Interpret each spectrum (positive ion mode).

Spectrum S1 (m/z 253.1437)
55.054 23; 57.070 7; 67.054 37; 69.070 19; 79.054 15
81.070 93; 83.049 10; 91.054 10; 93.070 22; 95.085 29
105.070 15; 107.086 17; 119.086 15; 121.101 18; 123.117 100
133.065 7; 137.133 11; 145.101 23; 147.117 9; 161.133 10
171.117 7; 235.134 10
Ion C14H21O4+, likely [M+H]+ of C14H20O4; structure open. (p = 0.85). Eluted at 5.4 min.
Annotated peaks: 55.054 C4H7+; 57.070 C4H9+; 67.054 C5H7+; 69.070 C5H9+; 79.054 C6H7+; 81.070 C6H9+; 83.049 C5H7O+; 91.054 C7H7+; 93.070 C7H9+; 95.085 C7H11+; 105.070 C8H9+; 107.086 C8H11+; 119.086 C9H11+; 121.101 C9H13+; 123.117 C9H15+; 133.065 C9H9O+; 137.133 C10H17+; 145.101 C11H13+; 147.117 C11H15+; 161.133 C12H17+ (loss of C2H4O4); 171.117 C13H15+ (loss of CH6O4)

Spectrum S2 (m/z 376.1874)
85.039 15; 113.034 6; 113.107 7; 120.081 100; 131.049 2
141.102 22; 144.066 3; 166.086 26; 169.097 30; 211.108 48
Ion C19H26N3O5+, likely [M+H]+ of C19H25N3O5; structure open. (p = 0.98). Eluted at 5.4 min.
Annotated peaks: 85.039 C3H5N2O+; 113.034 C4H5N2O2+; 113.107 C6H13N2+; 120.081 C8H10N+; 141.102 C7H13N2O+; 166.086 C9H12NO2+; 169.097 C8H13N2O2+; 211.108 C10H15N2O3+
Chance of each structure for C19H25N3O5 [M+H]+: CC(C)CC1NC(=O)C(CC(=O)NC(Cc2ccccc2)C(=O)O)NC1=O (in silico), p=0.22; none of these, p=0.78

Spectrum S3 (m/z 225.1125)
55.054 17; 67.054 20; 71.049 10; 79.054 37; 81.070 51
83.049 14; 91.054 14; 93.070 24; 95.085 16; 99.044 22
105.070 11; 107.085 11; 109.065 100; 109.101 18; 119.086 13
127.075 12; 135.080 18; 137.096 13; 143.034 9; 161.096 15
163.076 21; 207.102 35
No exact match. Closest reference: Jasmonic acid, CCC=CCC1C(=O)CCC1CC(=O)O ([M+H]+ 211.1329), shifted by +13.9793 (+O -H2). Likely C12H16O4, observed as [M+H]+. The link is tentative. Eluted at 5.5 min.
Annotated peaks: 55.054 C4H7+; 67.054 C5H7+; 71.049 C4H7O+; 79.054 C6H7+; 81.070 C6H9+; 83.049 C5H7O+; 91.054 C7H7+; 93.070 C7H9+; 95.085 C7H11+; 99.044 C5H7O2+; 105.070 C8H9+; 107.085 C8H11+; 109.065 C7H9O+; 109.101 C8H13+; 119.086 C9H11+; 127.075 C7H11O2+ (loss of C5H6O2); 135.080 C9H11O+ (loss of C3H6O3); 137.096 C9H13O+ (loss of C3H4O3); 161.096 C11H13O+ (loss of CH2O2 + H2O)

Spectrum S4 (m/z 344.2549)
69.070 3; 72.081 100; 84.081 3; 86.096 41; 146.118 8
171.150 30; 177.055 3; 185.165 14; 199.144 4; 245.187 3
Ion C17H34N3O4+, likely [M+H]+ of C17H33N3O4; structure open. Likely class: Polypeptides. (p = 0.98). Eluted at 5.4 min.
Annotated peaks: 72.081 C4H10N+; 86.096 C5H12N+; 146.118 C7H16NO2+; 171.150 C9H19N2O+; 185.165 C10H21N2O+; 199.144 C10H19N2O2+
Chance of each structure for C17H33N3O4 [M+H]+: CCC(C)C(NC(=O)C(NC(=O)C(N)C(C)C)C(C)C)C(=O)OC (in silico), p=0.10; none of these, p=0.90

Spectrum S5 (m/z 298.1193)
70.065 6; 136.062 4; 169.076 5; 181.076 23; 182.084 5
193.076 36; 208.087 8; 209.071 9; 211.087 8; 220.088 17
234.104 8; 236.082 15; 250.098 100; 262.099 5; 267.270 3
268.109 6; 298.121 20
Ion C16H16N3O3+, likely [M+H]+ of C16H15N3O3; structure open. (p = 0.72). Eluted at 5.4 min.
Annotated peaks: 70.065 C4H8N+; 169.076 C11H9N2+; 181.076 C12H9N2+; 193.076 C13H9N2+; 208.087 C13H10N3+ (loss of C3H6O3); 209.071 C13H9N2O+ (loss of C3H7NO2); 211.087 C13H11N2O+ (loss of C3H5NO2); 220.088 C14H10N3+ (loss of C2H6O3); 236.082 C14H10N3O+ (loss of C2H6O2); 250.098 C15H12N3O+ (loss of CH4O2); 268.109 C15H14N3O2+ (loss of CH2O); 298.121 precursor

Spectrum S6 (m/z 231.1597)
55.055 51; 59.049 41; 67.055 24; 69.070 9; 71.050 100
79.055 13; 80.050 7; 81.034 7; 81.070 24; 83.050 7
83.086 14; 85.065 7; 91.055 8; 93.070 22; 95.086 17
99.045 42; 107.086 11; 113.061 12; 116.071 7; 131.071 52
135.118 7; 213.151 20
Ion C12H23O4+, likely [M+H]+ of C12H22O4; structure open. (p = 0.95). Eluted at 5.4 min.
Annotated peaks: 55.055 C4H7+; 59.049 C3H7O+; 67.055 C5H7+; 69.070 C5H9+; 71.050 C4H7O+; 79.055 C6H7+; 81.034 C5H5O+; 81.070 C6H9+; 83.050 C5H7O+; 83.086 C6H11+; 85.065 C5H9O+; 91.055 C7H7+; 93.070 C7H9+; 95.086 C7H11+; 99.045 C5H7O2+; 107.086 C8H11+; 113.061 C6H9O2+; 131.071 C6H11O3+

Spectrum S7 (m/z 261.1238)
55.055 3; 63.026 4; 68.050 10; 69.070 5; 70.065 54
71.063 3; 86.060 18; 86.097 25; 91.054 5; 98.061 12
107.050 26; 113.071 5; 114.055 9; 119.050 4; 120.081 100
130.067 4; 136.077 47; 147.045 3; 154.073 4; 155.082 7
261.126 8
Ion C14H17N2O3+, likely [M+H]+ of C14H16N2O3; structure open. Likely class: Carboxylic acids and derivatives. (p = 0.92). Eluted at 5.4 min.
Annotated peaks: 68.050 C4H6N+; 69.070 C5H9+; 70.065 C4H8N+; 86.060 C4H8NO+; 86.097 C5H12N+; 91.054 C7H7+; 98.061 C5H8NO+; 107.050 C7H7O+; 113.071 C5H9N2O+; 114.055 C5H8NO2+; 119.050 C8H7O+; 120.081 C8H10N+; 136.077 C8H10NO+; 155.082 C7H11N2O2+; 261.126 precursor
Chance of each structure for C14H16N2O3 [M+H]+: cyclo(Phe-4-Hyp), O=C1C(Cc2ccccc2)N=C(O)C2CC(O)CN12, p=0.30; cyclo(tyrosyl-prolyl), O=C1NC(Cc2ccc(O)cc2)C(=O)N2CCCC12, p=0.27; cyclo(-L-Phe-D-6-Hyp), O=C1C(Cc2ccccc2)N=C(O)C2(O)CCCN12, p=0.09; O=C1NC(Cc2ccccc2)C(=O)N2CCC(O)C12, p=0.03; none of these, p=0.31

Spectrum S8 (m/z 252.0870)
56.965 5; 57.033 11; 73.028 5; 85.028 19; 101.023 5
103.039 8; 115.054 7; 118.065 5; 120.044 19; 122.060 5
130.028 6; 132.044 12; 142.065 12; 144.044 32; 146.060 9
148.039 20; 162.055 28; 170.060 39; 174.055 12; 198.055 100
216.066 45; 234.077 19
Ion formula C12H14NO5+; adduct and structure open. (p = 1.00). Eluted at 5.5 min.
Annotated peaks: 57.033 C3H5O+; 73.028 C3H5O2+; 85.028 C4H5O2+; 101.023 C4H5O3+; 103.039 C4H7O3+; 115.054 C9H7+; 118.065 C8H8N+; 120.044 C7H6NO+; 122.060 C7H8NO+; 132.044 C8H6NO+; 142.065 C10H8N+; 144.044 C9H6NO+; 146.060 C9H8NO+; 148.039 C8H6NO2+; 162.055 C9H8NO2+ (loss of C3H6O3); 170.060 C11H8NO+ (loss of CH6O4); 174.055 C10H8NO2+ (loss of C2H6O3); 198.055 C12H8NO2+ (loss of 3 H2O); 216.066 C12H10NO3+ (loss of 2 H2O); 234.077 C12H12NO4+ (loss of H2O)
Chance of each structure for C12H15NO6 [M+H-H2O]+: 2-(2,3,4,5-tetrahydroxypent-1-enylamino)benzoic acid, O=C(O)c1ccccc1NC=C(O)C(O)C(O)CO, p=0.47; none of these, p=0.53

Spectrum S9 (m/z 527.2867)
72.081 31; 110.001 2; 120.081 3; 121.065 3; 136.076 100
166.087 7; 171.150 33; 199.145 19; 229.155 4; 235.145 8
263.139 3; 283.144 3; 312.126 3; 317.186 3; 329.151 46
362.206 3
Ion C28H39N4O6+, likely [M+H]+ of C28H38N4O6; structure open. Likely class: Polypeptides. (p = 1.00). Eluted at 5.4 min.
Annotated peaks: 72.081 C4H10N+; 136.076 C8H10NO+; 166.087 C9H12NO2+; 171.150 C9H19N2O+; 199.145 C10H19N2O2+; 235.145 C13H19N2O2+; 329.151 C18H21N2O4+
Chance of each structure for C28H38N4O6 [M+H]+: CC(C)C(N)C(=O)NC(C(=O)NC(Cc1ccc(O)cc1)C(=O)NC(Cc1ccccc1)C(=O)O)C(C)C (in silico), p=0.20; none of these, p=0.80

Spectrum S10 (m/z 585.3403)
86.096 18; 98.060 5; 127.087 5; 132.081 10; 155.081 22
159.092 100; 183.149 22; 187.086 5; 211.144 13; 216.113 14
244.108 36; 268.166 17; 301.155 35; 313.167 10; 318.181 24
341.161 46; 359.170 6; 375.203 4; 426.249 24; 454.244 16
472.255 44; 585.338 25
Ion C30H45N6O6+, likely [M+H]+ of C30H44N6O6; structure open. Likely class: Polypeptides. (p = 1.00). Eluted at 5.4 min.
Annotated peaks: 86.096 C5H12N+; 98.060 C5H8NO+; 127.087 C6H11N2O+; 132.081 C9H10N+; 155.081 C7H11N2O2+; 159.092 C10H11N2+; 183.149 C10H19N2O+; 187.086 C11H11N2O+; 211.144 C11H19N2O2+; 216.113 C12H14N3O+; 244.108 C13H14N3O2+; 268.166 C13H22N3O3+; 301.155 C17H21N2O3+; 313.167 C17H21N4O2+; 318.181 C17H24N3O3+; 341.161 C18H21N4O3+; 359.170 C18H23N4O4+; 375.203 C19H27N4O4+; 426.249 C23H32N5O3+; 454.244 C24H32N5O4+; 472.255 C24H34N5O5+; 585.338 precursor

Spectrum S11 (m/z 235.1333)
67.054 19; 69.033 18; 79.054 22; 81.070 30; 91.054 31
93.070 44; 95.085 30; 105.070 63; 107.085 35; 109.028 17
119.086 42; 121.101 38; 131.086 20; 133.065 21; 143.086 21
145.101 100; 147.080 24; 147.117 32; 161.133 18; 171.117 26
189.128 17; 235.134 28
Ion formula C14H19O3+; adduct and structure open. (p = 1.00). Eluted at 5.4 min.
Annotated peaks: 67.054 C5H7+; 69.033 C4H5O+; 79.054 C6H7+; 81.070 C6H9+; 91.054 C7H7+; 93.070 C7H9+; 95.085 C7H11+; 105.070 C8H9+; 107.085 C8H11+; 109.028 C6H5O2+; 119.086 C9H11+; 121.101 C9H13+; 131.086 C10H11+; 133.065 C9H9O+; 143.086 C11H11+ (loss of C3H8O3); 145.101 C11H13+ (loss of C3H6O3); 147.080 C10H11O+ (loss of C4H8O2); 147.117 C11H15+ (loss of C3H4O3); 161.133 C12H17+ (loss of C2H2O3); 171.117 C13H15+ (loss of CH2O2 + H2O); 189.128 C13H17O+ (loss of CH2O2); 235.134 precursor

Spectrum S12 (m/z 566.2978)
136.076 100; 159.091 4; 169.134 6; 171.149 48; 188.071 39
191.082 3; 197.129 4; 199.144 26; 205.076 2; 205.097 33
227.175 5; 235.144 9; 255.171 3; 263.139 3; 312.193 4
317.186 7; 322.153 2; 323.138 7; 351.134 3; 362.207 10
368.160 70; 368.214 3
Ion C30H40N5O6+, likely [M+H]+ of C30H39N5O6; structure open. Likely class: Polypeptides. (p = 1.00). Eluted at 5.4 min.
Annotated peaks: 136.076 C8H10NO+; 169.134 C9H17N2O+; 171.149 C9H19N2O+; 188.071 C11H10NO2+; 197.129 C10H17N2O2+; 199.144 C10H19N2O2+; 205.097 C11H13N2O2+; 227.175 C12H23N2O2+; 235.144 C13H19N2O2+; 317.186 C18H25N2O3+; 323.138 C19H19N2O3+; 362.207 C19H28N3O4+; 368.160 C20H22N3O4+
Chance of each structure for C30H39N5O6 [M+H]+: CC(C)C(N)C(=O)NC(C(=O)NC(Cc1ccc(O)cc1)C(=O)NC(Cc1c[nH]c2ccccc12)C(=O)O)C(C)C (in silico), p=0.21; none of these, p=0.79

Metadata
Source: Streptomyces coelicolor
Mass spectrometer: Orbitrap ID-X
Extract: butanol
Method: Orbitrap ID-X LC-MS/MS
Data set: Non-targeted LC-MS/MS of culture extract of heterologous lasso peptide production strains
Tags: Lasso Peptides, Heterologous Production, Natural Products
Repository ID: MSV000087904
